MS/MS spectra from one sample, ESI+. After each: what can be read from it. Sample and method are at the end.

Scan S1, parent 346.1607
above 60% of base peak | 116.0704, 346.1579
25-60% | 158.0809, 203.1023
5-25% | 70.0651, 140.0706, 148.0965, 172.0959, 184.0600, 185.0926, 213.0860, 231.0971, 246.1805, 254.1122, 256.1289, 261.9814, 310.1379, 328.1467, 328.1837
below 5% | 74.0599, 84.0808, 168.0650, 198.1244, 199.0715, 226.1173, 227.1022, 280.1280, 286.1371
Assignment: Ion C14H24N3O7+, likely [M+H]+ of C14H23N3O7; structure open. Confidence 0.96. Retention time: 418 s.
Annotated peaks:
  346.1579 C14H24N3O7+ (precursor)
  256.1289 C11H18N3O4+
  254.1122 C11H16N3O4+
  246.1805 C11H24N3O3+
  231.0971 C9H15N2O5+
  213.0860 C9H13N2O4+
  203.1023 C8H15N2O4+
  185.0926 C8H13N2O3+
  184.0600 C8H10NO4+
  172.0959 C8H14NO3+
  168.0650 C8H10NO3+
  158.0809 C7H12NO3+
  148.0965 C6H14NO3+
  140.0706 C7H10NO2+
  116.0704 C5H10NO2+
  84.0808 C5H10N+
  74.0599 C3H8NO+
  70.0651 C4H8N+

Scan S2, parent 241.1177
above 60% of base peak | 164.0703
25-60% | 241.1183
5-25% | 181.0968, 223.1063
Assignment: The ion is C11H17N2O4+. Confidence 0.99. Retention time: 393 s.
Annotated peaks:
  241.1183 C11H17N2O4+ (precursor)
  181.0968 C9H13N2O2+
  164.0703 C9H10NO2+

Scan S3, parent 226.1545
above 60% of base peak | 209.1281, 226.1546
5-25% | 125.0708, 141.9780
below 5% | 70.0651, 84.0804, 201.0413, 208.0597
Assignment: Ion C11H20N3O2+, likely [M+H]+ of C11H19N3O2; structure open. Confidence 0.71. Retention time: 411 s.
Annotated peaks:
  226.1546 C11H20N3O2+ (precursor)
  209.1281 C11H17N2O2+
  125.0708 C6H9N2O+
  70.0651 C4H8N+

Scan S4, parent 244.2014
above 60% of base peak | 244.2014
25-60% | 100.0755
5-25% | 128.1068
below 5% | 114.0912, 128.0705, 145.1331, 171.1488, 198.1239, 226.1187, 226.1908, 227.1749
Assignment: Ion C12H26N3O2+, likely [M+H]+ of C12H25N3O2; structure open. Confidence 0.97. Retention time: 420 s.
Annotated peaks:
  244.2014 C12H26N3O2+ (precursor)
  227.1749 C12H23N2O2+
  128.1068 C7H14NO+
  114.0912 C6H12NO+
  100.0755 C5H10NO+
Possible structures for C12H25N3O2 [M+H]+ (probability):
  CCC(=O)NCCCCNCCCNC(C)=O (in silico) 17%
  CCC(=O)NCCCNCCCCNC(C)=O (in silico) 4%
  something else 79%

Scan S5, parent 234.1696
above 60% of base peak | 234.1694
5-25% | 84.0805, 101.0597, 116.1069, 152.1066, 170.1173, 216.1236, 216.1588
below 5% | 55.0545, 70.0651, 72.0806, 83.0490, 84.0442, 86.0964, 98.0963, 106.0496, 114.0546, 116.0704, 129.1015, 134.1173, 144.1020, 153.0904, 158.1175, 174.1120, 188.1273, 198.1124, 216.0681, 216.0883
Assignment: The ion is C11H24NO4+. This ion alone may not settle the call. Confidence 0.98. Retention time: 413 s.
Annotated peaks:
  234.1694 C11H24NO4+ (precursor)
  216.1588 C11H22NO3+
  188.1273 C9H18NO3+
  174.1120 C8H16NO3+
  170.1173 C9H16NO2+
  158.1175 C8H16NO2+
  153.0904 C9H13O2+
  152.1066 C9H14NO+
  144.1020 C7H14NO2+
  134.1173 C6H16NO2+
  116.1069 C6H14NO+
  116.0704 C5H10NO2+
  114.0546 C5H8NO2+
  106.0496 C3H8NO3+
  101.0597 C5H9O2+
  98.0963 C6H12N+
  86.0964 C5H12N+
  84.0805 C5H10N+
  84.0442 C4H6NO+
  83.0490 C5H7O+
  72.0806 C4H10N+
  70.0651 C4H8N+
  55.0545 C4H7+

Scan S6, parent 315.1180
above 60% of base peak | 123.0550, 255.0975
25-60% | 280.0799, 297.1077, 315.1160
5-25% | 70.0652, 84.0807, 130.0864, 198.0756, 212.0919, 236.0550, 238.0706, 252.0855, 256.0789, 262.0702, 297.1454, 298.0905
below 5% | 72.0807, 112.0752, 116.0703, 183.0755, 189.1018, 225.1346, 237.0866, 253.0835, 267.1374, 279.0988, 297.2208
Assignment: Best ion formula, uncertain: C13H19N2O7+. Confidence 0.59. Retention time: 420 s.
Annotated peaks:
  315.1160 C13H19N2O7+ (precursor)
  298.0905 C13H16NO7+
  297.1077 C13H17N2O6+
  262.0702 C13H12NO5+
  255.0975 C11H15N2O5+
  252.0855 C12H14NO5+
  238.0706 C11H12NO5+
  236.0550 C11H10NO5+
  212.0919 C10H14NO4+
  198.0756 C9H12NO4+
  189.1018 C11H13N2O+
  130.0864 C6H12NO2+
  123.0550 C6H7N2O+
  84.0807 C5H10N+
  70.0652 C4H8N+

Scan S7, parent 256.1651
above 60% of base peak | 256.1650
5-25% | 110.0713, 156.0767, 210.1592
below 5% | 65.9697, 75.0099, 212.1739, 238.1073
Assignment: Ion C12H22N3O3+, likely [M+H]+ of C12H21N3O3; structure open. Likely class: Carboxylic acids and derivatives. Confidence 0.92. Retention time: 351 s.
Annotated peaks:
  256.1650 C12H22N3O3+ (precursor)
  210.1592 C11H20N3O+
  156.0767 C6H10N3O2+
  110.0713 C5H8N3+

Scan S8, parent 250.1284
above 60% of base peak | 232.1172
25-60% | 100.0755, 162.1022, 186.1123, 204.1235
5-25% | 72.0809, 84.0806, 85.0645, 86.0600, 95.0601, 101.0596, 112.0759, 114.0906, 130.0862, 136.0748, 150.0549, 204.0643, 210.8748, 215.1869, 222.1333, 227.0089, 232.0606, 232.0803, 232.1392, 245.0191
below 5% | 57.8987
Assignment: The ion is C10H20NO6+. Likely class: Carboxylic acids and derivatives. Confidence 0.97. Retention time: 426 s.
Annotated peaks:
  232.1172 C10H18NO5+
  222.1333 C9H20NO5+
  204.1235 C9H18NO4+
  186.1123 C9H16NO3+
  150.0549 C8H8NO2+
  136.0748 C8H10NO+
  130.0862 C6H12NO2+
  114.0906 C6H12NO+
  112.0759 C6H10NO+
  101.0596 C5H9O2+
  100.0755 C5H10NO+
  86.0600 C4H8NO+
  85.0645 C5H9O+
  84.0806 C5H10N+
  72.0809 C4H10N+

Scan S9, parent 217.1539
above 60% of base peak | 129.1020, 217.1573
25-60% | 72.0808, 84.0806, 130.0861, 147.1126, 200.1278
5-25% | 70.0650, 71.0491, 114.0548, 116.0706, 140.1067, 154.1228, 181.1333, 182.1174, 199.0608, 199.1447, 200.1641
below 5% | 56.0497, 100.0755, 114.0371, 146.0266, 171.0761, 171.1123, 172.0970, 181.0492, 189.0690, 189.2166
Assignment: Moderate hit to C4:0 N-Acyl Lysine, CCCC(=O)NCCCCC(N)C(=O)O; C10H20N2O3 as [M+H]+. The formula is firmer than the structure. Ambiguous: Lys-C4:0 (CCCC(=O)NC(CCCCN)C(=O)O) fits too. Retention time: 415 s.
Annotated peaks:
  200.1278 C10H18NO3+
  199.1447 C10H19N2O2+
  182.1174 C10H16NO2+
  181.1333 C10H17N2O+
  154.1228 C9H16NO+
  147.1126 C6H15N2O2+
  130.0861 C6H12NO2+
  129.1020 C6H13N2O+
  100.0755 C5H10NO+
  84.0806 C5H10N+
  71.0491 C4H7O+
  56.0497 C3H6N+

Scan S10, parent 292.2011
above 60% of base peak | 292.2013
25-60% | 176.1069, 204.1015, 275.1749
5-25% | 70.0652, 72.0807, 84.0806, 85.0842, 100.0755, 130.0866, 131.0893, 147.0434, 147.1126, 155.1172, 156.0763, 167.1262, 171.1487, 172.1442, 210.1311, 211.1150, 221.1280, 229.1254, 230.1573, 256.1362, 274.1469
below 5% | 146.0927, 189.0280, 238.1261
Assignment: Ion C16H26N3O2+, likely [M+H]+ of C16H25N3O2; structure open. Confidence 0.71. Retention time: 343 s.
Annotated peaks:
  292.2013 C16H26N3O2+ (precursor)
  275.1749 C16H23N2O2+
  221.1280 C12H17N2O2+
  204.1015 C12H14NO2+
  176.1069 C11H14NO+
  172.1442 C8H18N3O+
  171.1487 C9H19N2O+
  156.0763 C6H10N3O2+
  155.1172 C8H15N2O+
  147.1126 C6H15N2O2+
  147.0434 C9H7O2+
  146.0927 C5H12N3O2+
  130.0866 C6H12NO2+
  100.0755 C5H10NO+
  84.0806 C5H10N+
  72.0807 C4H10N+
  70.0652 C4H8N+
Possible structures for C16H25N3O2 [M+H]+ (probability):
  OC1=NCCCNCCCCNC(c2ccc(O)cc2)C1 (in silico) 19%
  something else 81%

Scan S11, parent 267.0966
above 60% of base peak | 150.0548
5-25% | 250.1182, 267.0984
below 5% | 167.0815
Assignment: Ion C12H15N2O5+, likely [M+H]+ of C12H14N2O5; structure open. Confidence 0.97. Retention time: 419 s.
Annotated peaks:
  267.0984 C12H15N2O5+ (precursor)
  150.0548 C8H8NO2+
Possible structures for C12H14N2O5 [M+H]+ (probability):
  O=C(O)CCC(=O)NC(Cc1ccncc1)C(=O)O (in silico) 16%
  something else 84%

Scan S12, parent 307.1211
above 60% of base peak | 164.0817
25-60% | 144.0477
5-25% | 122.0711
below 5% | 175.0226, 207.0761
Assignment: Ion C14H19N4O2S+, likely [M]+ of C14H19N4O2S; structure open. Likely class: Diazines. Confidence 0.98. Retention time: 424 s.
Annotated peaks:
  164.0817 C8H10N3O+
  144.0477 C6H10NOS+
  122.0711 C6H8N3+
Possible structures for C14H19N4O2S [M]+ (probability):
  CC(=O)Nc1nc(C)ncc1C[n+]1csc(CCO)c1C (in silico) 20%
  CC(=O)OCCc1sc[n+](Cc2cnc(C)nc2N)c1C 9%
  CC(=O)Nc1ccc(C[n+]2csc(CCO)c2C)c(N)n1 3%
  something else 68%

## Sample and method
Species: Homo sapiens
Preparation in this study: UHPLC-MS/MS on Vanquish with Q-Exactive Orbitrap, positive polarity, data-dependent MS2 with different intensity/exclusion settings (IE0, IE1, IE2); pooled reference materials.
Sample metadata: material: stool; extract: wet; treatment: vegan diet; method: LC-MS/MS positive, data-dependent MS2 setting IE2
Dataset: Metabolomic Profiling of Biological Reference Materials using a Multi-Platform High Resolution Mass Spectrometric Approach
Tags: Metabolomics, Biofluid
